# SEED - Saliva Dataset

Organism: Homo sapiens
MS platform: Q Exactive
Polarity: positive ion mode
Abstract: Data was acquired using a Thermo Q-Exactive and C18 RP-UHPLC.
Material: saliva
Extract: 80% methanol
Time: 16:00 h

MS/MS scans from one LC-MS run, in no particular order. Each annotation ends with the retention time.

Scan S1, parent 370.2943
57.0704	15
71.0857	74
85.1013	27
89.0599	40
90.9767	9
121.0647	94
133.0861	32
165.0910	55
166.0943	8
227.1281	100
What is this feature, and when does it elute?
C21H40NO4+; most likely C21H36O4 as [M+NH4]+. No structure assigned. Retention time: 6.7 min.
Assigned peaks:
57.0704 C4H9+
71.0857 C5H11+
85.1013 C6H13+
121.0647 C8H9O+
165.0910 C10H13O2+
227.1281 C12H19O4+ loss of C9H21N
Structure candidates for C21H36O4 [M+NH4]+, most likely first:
CCCCCCC(C)(C)c1ccc(OCCOCCOCCO)cc1 0.30
something else 0.70

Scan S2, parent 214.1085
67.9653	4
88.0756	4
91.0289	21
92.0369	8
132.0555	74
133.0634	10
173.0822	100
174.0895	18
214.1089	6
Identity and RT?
Ion formula C11H12N5+; adduct and structure open. Retention time: 11.3 min.
Assigned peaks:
91.0289 C5H3N2+ loss of C6H9N3
132.0555 C7H6N3+ loss of C4H6N2
133.0634 C7H7N3+•
173.0822 C9H9N4+ loss of C2H3N
174.0895 C9H10N4+•
214.1089 C11H12N5+ (precursor)

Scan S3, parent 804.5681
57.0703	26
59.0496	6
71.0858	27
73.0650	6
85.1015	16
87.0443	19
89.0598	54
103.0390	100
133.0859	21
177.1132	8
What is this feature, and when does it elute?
C39H82NO15+; most likely C39H78O15 as [M+NH4]+. No structure assigned. Retention time: 7.2 min.
Assigned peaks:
57.0703 C4H9+
59.0496 C3H7O+
71.0858 C5H11+
73.0650 C4H9O+
85.1015 C6H13+
87.0443 C4H7O2+
89.0598 C4H9O2+
103.0390 C4H7O3+
133.0859 C6H13O3+
Structure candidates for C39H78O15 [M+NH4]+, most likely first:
CCCCCCCCCCCCCOCCOCCOCCOCCOCCOCCOCCOCCOCCOCCOCCOCCOCC(=O)O 0.44
CCCCCCCCCCCCCOC(=O)COCCOCCOCCOCCOCCOCCOCCOCCOCCOCCOCCOCCO (in silico) 0.03
CCCCCCCCCCCCOCCOCCOCCOCCOCCOCCOCCOCCOCCOCCOCCOCCOCC(=O)OC 0.03
something else 0.50

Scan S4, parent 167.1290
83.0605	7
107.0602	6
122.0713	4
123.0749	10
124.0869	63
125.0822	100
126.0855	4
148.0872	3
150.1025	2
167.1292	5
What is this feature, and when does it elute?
Ion formula C8H15N4+; adduct and structure open. Retention time: 11.4 min.
Assigned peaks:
83.0605 C4H7N2+ loss of C4H8N2
107.0602 C6H7N2+ loss of C2H8N2
122.0713 C6H8N3+ loss of C2H7N
124.0869 C6H10N3+ loss of C2H5N
125.0822 C5H9N4+ loss of C3H6
167.1292 C8H15N4+ (precursor)

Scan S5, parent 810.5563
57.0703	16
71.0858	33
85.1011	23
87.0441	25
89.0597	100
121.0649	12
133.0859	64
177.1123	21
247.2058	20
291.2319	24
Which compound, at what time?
C41H80NO14+; most likely C41H76O14 as [M+NH4]+. No structure assigned. Likely class: Phenol ethers. Retention time: 6.6 min.
Assigned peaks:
57.0703 C4H9+
71.0858 C5H11+
85.1011 C6H13+
87.0441 C4H7O2+
89.0597 C4H9O2+
121.0649 C8H9O+
133.0859 C6H13O3+
177.1123 C8H17O4+
247.2058 C17H27O+
291.2319 C19H31O2+
Structure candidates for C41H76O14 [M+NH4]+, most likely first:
CCCCCCCCCc1ccc(OCCOCCOCCOCCOCCOCCOCCOCCOCCOCCOCCOCCOCCO)cc1 0.46
CCCCCCC(C)(C)c1ccc(OCCOCCOCCOCCOCCOCCOCCOCCOCCOCCOCCOCCOCCO)cc1 0.07
CCC(C)CCC(CC)c1ccc(OCCOCCOCCOCCOCCOCCOCCOCCOCCOCCOCCOCCOCCO)cc1 0.05
CCCCCC(C)(CC)c1ccc(OCCOCCOCCOCCOCCOCCOCCOCCOCCOCCOCCOCCOCCO)cc1 0.04
something else 0.38

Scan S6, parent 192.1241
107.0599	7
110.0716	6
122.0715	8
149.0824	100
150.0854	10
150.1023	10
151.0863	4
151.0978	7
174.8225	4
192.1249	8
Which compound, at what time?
Ion formula C9H14N5+; adduct and structure open. Retention time: 11.2 min.
Assigned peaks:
107.0599 C6H7N2+ loss of C3H7N3
110.0716 C5H8N3+ loss of C4H6N2
122.0715 C6H8N3+ loss of C3H6N2
149.0824 C7H9N4+ loss of C2H5N
150.1023 C8H12N3+ loss of CH2N2
151.0978 C7H11N4+ loss of C2H3N
192.1249 C9H14N5+ (precursor)

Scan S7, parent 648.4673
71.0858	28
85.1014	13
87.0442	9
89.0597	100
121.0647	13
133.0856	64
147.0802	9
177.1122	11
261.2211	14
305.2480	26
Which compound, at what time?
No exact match. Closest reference: Nonoxynol-9, CCCCCCCCCc1ccc(OCCOCCOCCOCCOCCOCCOCCOCCOCCO)cc1 ([M+NH4]+ 634.4525), shifted by +14.0157 (+CH2). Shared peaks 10, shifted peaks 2. Likely C34H62O10, observed as [M+NH4]+. Likely change: one more CH2 (methylated form or homolog). The scaffold is a hypothesis. Retention time: 6.9 min.
Assigned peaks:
71.0858 C5H11+
85.1014 C6H13+
87.0442 C4H7O2+
121.0647 C8H9O+
147.0802 C10H11O+
261.2211 C18H29O+
305.2480 C20H33O2+

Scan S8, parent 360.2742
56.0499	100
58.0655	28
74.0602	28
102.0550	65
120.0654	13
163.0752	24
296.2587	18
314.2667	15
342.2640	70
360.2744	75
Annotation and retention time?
C19H38NO5+; most likely C19H37NO5 as [M+H]+. No structure assigned. Retention time: 4.8 min.
Assigned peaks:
56.0499 C3H6N+
58.0655 C3H8N+
74.0602 C3H8NO+
102.0550 C4H8NO2+
120.0654 C4H10NO3+
163.0752 C10H11O2+ loss of C9H27NO3
296.2587 C18H34NO2+ loss of CH2O2 + H2O
342.2640 C19H36NO4+ loss of H2O
360.2744 C19H38NO5+ (precursor)

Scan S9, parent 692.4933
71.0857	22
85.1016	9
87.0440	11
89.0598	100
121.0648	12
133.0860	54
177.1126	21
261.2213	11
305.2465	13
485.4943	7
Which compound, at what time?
C36H70NO11+; most likely C36H66O11 as [M+NH4]+. No structure assigned. Retention time: 6.9 min.
Assigned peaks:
71.0857 C5H11+
85.1016 C6H13+
87.0440 C4H7O2+
89.0598 C4H9O2+
121.0648 C8H9O+
133.0860 C6H13O3+
177.1126 C8H17O4+
261.2213 C18H29O+
305.2465 C20H33O2+
485.4943 C31H65O3+
Structure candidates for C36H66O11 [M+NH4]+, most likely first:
CCCCCCCCCCc1ccc(OCCOCCOCCOCCOCCOCCOCCOCCOCCOCCO)cc1 (in silico) 0.11
CCCCCCCCCCc1ccccc1OCCOCCOCCOCCOCCOCCOCCOCCOCCOCCO 0.07
something else 0.82

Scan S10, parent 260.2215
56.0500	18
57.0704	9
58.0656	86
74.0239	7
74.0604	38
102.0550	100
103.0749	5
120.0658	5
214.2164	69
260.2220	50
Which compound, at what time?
C14H30NO3+; most likely C14H29NO3 as [M+H]+. No structure assigned. Retention time: 4.8 min.
Assigned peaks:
56.0500 C3H6N+
57.0704 C4H9+
58.0656 C3H8N+
74.0239 C2H4NO2+ loss of C12H26O
74.0604 C3H8NO+ loss of C11H22O2
102.0550 C4H8NO2+ loss of C10H22O
103.0749 C5H11O2+ loss of C9H19NO
120.0658 C4H10NO3+ loss of C10H20
214.2164 C13H28NO+ loss of CH2O2
260.2220 C14H30NO3+ (precursor)

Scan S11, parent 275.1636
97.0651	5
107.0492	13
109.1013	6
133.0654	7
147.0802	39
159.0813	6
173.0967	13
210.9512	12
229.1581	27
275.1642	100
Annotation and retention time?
Ion formula C17H23O3+; adduct and structure open. Retention time: 4.6 min.
Assigned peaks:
97.0651 C6H9O+ loss of C11H14O2
107.0492 C7H7O+ loss of C10H16O2
109.1013 C8H13+ loss of C9H10O3
133.0654 C9H9O+ loss of C8H14O2
147.0802 C10H11O+ loss of C7H12O2
159.0813 C11H11O+ loss of C6H12O2
173.0967 C12H13O+ loss of C5H10O2
229.1581 C16H21O+ loss of CH2O2
275.1642 C17H23O3+ (precursor)

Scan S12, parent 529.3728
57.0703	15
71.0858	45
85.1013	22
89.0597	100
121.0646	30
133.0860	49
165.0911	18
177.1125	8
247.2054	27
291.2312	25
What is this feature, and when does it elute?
C29H53O8+; most likely C29H52O8 as [M+H]+. No structure assigned. Retention time: 6.7 min.
Assigned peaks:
57.0703 C4H9+
71.0858 C5H11+
85.1013 C6H13+
121.0646 C8H9O+
165.0911 C10H13O2+
247.2054 C17H27O+
291.2312 C19H31O2+
Structure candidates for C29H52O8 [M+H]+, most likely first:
CCCCCCCCCc1ccc(OCCOCCOCCOCCOCCOCCOCCO)cc1 0.43
CCCCCCC(C)(C)c1ccc(OCCOCCOCCOCCOCCOCCOCCO)cc1 0.05
CCCCCCCCCc1ccccc1OCCOCCOCCOCCOCCOCCOCCO 0.03
something else 0.49

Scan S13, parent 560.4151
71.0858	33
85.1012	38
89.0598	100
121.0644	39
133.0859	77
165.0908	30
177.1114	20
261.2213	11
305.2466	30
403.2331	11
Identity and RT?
C30H58NO8+; most likely C30H54O8 as [M+NH4]+. No structure assigned. Retention time: 7.0 min.
Assigned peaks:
71.0858 C5H11+
85.1012 C6H13+
121.0644 C8H9O+
165.0908 C10H13O2+
261.2213 C18H29O+
305.2466 C20H33O2+
403.2331 C20H35O8+ loss of C10H23N

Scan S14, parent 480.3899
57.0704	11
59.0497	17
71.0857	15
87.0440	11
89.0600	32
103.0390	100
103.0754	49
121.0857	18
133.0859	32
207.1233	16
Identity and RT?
C25H54NO7+; most likely C25H50O7 as [M+NH4]+. No structure assigned. Retention time: 8.0 min.
Assigned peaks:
57.0704 C4H9+
59.0497 C3H7O+
71.0857 C5H11+
87.0440 C4H7O2+
103.0390 C4H7O3+
103.0754 C5H11O2+
121.0857 C5H13O3+
207.1233 C9H19O5+
Structure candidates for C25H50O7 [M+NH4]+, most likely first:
CCCCCCCCCCCCCCCOC(=O)COCCOCCOCCOCCO (in silico) 0.08
CCCCCCCCCCCCCCCOCCOCCOCCOCCOCC(=O)O 0.07
something else 0.85

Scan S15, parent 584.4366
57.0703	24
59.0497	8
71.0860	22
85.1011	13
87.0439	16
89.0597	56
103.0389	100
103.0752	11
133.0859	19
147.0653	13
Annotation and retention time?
C29H62NO10+; most likely C29H58O10 as [M+NH4]+. No structure assigned. Retention time: 7.3 min.
Assigned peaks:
57.0703 C4H9+
59.0497 C3H7O+
71.0860 C5H11+
85.1011 C6H13+
87.0439 C4H7O2+
89.0597 C4H9O2+
103.0389 C4H7O3+
103.0752 C5H11O2+
133.0859 C6H13O3+
147.0653 C6H11O4+
Structure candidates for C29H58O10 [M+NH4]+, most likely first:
CCCCCCCCCCCCCOCCOCCOCCOCCOCCOCCOCCOCC(=O)O 0.50
something else 0.50

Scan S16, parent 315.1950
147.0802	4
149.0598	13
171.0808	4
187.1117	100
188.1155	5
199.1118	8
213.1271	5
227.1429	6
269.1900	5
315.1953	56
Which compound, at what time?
[M+H]+ of 1,4a-dimethyl-9-oxo-7-propan-2-yl-3,4,10,10a-tetrahydro-2H-phenanthrene-1-carboxylic acid (C20H26O3); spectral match. CC(C)c1ccc2c(c1)C(=O)CC1C(C)(C(=O)O)CCCC21C. Retention time: 6.0 min.
Assigned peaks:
147.0802 C10H11O+ loss of C10H16O2
171.0808 C12H11O+ loss of C8H16O2
187.1117 C13H15O+ loss of C7H12O2
199.1118 C14H15O+ loss of C6H12O2
213.1271 C15H17O+ loss of C5H10O2
227.1429 C16H19O+ loss of C4H8O2
269.1900 C19H25O+ loss of CH2O2
315.1953 C20H27O3+ (precursor)

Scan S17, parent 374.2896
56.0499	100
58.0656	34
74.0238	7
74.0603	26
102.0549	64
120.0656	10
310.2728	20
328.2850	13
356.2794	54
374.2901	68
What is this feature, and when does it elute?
C20H40NO5+; most likely C20H39NO5 as [M+H]+. No structure assigned. Likely class: Carboxylic acids and derivatives. Retention time: 5.0 min.
Assigned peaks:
56.0499 C3H6N+
58.0656 C3H8N+
74.0238 C2H4NO2+
74.0603 C3H8NO+
102.0549 C4H8NO2+
120.0656 C4H10NO3+
310.2728 C19H36NO2+ loss of CH2O2 + H2O
328.2850 C19H38NO3+ loss of CH2O2
356.2794 C20H38NO4+ loss of H2O
374.2901 C20H40NO5+ (precursor)

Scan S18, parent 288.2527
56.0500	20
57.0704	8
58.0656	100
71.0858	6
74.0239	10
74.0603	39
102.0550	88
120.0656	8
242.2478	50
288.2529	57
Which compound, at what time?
C16H34NO3+; most likely C16H33NO3 as [M+H]+. No structure assigned. Retention time: 5.4 min.
Assigned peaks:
56.0500 C3H6N+
57.0704 C4H9+
58.0656 C3H8N+
71.0858 C5H11+
74.0239 C2H4NO2+
74.0603 C3H8NO+
102.0550 C4H8NO2+ loss of C12H26O
120.0656 C4H10NO3+ loss of C12H24
242.2478 C15H32NO+ loss of CH2O2
288.2529 C16H34NO3+ (precursor)

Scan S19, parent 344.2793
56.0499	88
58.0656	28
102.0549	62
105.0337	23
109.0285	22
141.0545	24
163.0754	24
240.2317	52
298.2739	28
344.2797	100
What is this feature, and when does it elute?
Ion formula C19H38NO4+; adduct and structure open. Retention time: 4.9 min.
Assigned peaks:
56.0499 C3H6N+
58.0656 C3H8N+
102.0549 C4H8NO2+
105.0337 C7H5O+
109.0285 C6H5O2+
141.0545 C7H9O3+
163.0754 C10H11O2+ loss of C9H27NO2
240.2317 C15H30NO+ loss of C4H8O3
298.2739 C18H36NO2+ loss of CH2O2
344.2797 C19H38NO4+ (precursor)

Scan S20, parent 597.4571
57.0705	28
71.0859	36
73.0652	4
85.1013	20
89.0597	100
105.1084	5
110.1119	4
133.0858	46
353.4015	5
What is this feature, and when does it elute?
C31H65O10+; most likely C31H64O10 as [M+H]+. No structure assigned. Retention time: 7.3 min.
Assigned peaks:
57.0705 C4H9+
71.0859 C5H11+
73.0652 C4H9O+
85.1013 C6H13+
89.0597 C4H9O2+
133.0858 C6H13O3+
Structure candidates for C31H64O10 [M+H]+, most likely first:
CCCCCCCCCCCCCOCCOCCOCCOCCOCCOCCOCCOCCOCCO 0.29
CC(C)CCCCCCCCCCOCCOCCOCCOCCOCCOCCOCCOCCOCCO 0.06
CCCCCCCCCCC(C)COCCOCCOCCOCCOCCOCCOCCOCCOCCO 0.03
something else 0.62

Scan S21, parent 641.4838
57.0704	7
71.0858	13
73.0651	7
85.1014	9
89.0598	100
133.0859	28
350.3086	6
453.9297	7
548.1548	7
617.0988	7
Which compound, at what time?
C33H69O11+; most likely C33H68O11 as [M+H]+. No structure assigned. Retention time: 7.3 min.
Assigned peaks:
57.0704 C4H9+
71.0858 C5H11+
73.0651 C4H9O+
85.1014 C6H13+
89.0598 C4H9O2+
133.0859 C6H13O3+
Structure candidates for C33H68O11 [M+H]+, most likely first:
C13-Alcohol-10-ethoxylate, CCCCCCCCCCCCCOCCOCCOCCOCCOCCOCCOCCOCCOCCOCCO 0.30
CC(C)CCCCCCCCCCOCCOCCOCCOCCOCCOCCOCCOCCOCCOCCO 0.07
something else 0.63

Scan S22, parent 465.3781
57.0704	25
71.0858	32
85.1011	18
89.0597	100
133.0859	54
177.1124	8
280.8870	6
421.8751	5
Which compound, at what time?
C25H53O7+; most likely C25H52O7 as [M+H]+. No structure assigned. Retention time: 7.3 min.
Assigned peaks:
57.0704 C4H9+
71.0858 C5H11+
85.1011 C6H13+
Structure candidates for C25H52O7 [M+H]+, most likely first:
CCCCCCCCCCCCCOCCOCCOCCOCCOCCOCCO 0.30
CC(C)CCCCCCCCCCOCCOCCOCCOCCOCCOCCO 0.12
something else 0.58

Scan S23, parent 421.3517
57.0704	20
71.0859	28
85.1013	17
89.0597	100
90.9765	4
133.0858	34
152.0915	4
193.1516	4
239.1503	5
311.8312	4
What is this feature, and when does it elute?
C23H49O6+; most likely C23H48O6 as [M+H]+. No structure assigned. Retention time: 7.4 min.
Assigned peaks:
57.0704 C4H9+
71.0859 C5H11+
85.1013 C6H13+
Structure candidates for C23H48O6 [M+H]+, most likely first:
2-[2-[2-[2-(2-tridecoxyethoxy)ethoxy]ethoxy]ethoxy]ethanol, CCCCCCCCCCCCCOCCOCCOCCOCCOCCO 0.48
something else 0.52

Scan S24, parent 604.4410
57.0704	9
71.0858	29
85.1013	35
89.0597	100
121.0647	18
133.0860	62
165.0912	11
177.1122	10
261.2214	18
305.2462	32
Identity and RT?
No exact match. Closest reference: Nonoxynol-9, CCCCCCCCCc1ccc(OCCOCCOCCOCCOCCOCCOCCOCCOCCO)cc1 ([M+NH4]+ 634.4525), shifted by -30.0106 (-CH2O). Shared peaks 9, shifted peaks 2. So [M+NH4]+ of C32H58O9. The scaffold is a hypothesis. Retention time: 6.9 min.
Assigned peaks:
57.0704 C4H9+
71.0858 C5H11+
85.1013 C6H13+
121.0647 C8H9O+
165.0912 C10H13O2+
261.2214 C18H29O+
305.2462 C20H33O2+

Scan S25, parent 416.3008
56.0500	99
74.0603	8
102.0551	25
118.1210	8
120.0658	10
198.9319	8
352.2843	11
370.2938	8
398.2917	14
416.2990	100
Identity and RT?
C22H42NO6+; most likely C22H41NO6 as [M+H]+. No structure assigned. Retention time: 4.5 min.
Assigned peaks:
56.0500 C3H6N+
74.0603 C3H8NO+
102.0551 C4H8NO2+
120.0658 C4H10NO3+
352.2843 C21H38NO3+ loss of CH2O2 + H2O
370.2938 C21H40NO4+ loss of CH2O2
398.2917 C22H40NO5+ loss of H2O
416.2990 C22H42NO6+ (precursor)
Structure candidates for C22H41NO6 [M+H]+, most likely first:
CC(O)C(NC(=O)CCCCCCCCCCCCCCCCC(=O)O)C(=O)O (in silico) 0.19
something else 0.81

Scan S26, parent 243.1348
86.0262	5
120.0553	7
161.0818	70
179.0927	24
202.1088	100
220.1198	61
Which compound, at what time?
Ion formula C12H15N6+; adduct and structure open. This ion alone may not settle the call. Retention time: 11.3 min.
Assigned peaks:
120.0553 C6H6N3+ loss of C6H9N3
161.0818 C8H9N4+ loss of C4H6N2
202.1088 C10H12N5+ loss of C2H3N

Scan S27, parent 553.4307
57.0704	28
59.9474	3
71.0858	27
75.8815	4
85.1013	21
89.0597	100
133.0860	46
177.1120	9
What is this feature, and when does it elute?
Ion formula C29H61O9+; adduct and structure open. Retention time: 7.3 min.
Assigned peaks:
57.0704 C4H9+
71.0858 C5H11+
85.1013 C6H13+
89.0597 C4H9O2+
133.0860 C6H13O3+
177.1120 C8H17O4+
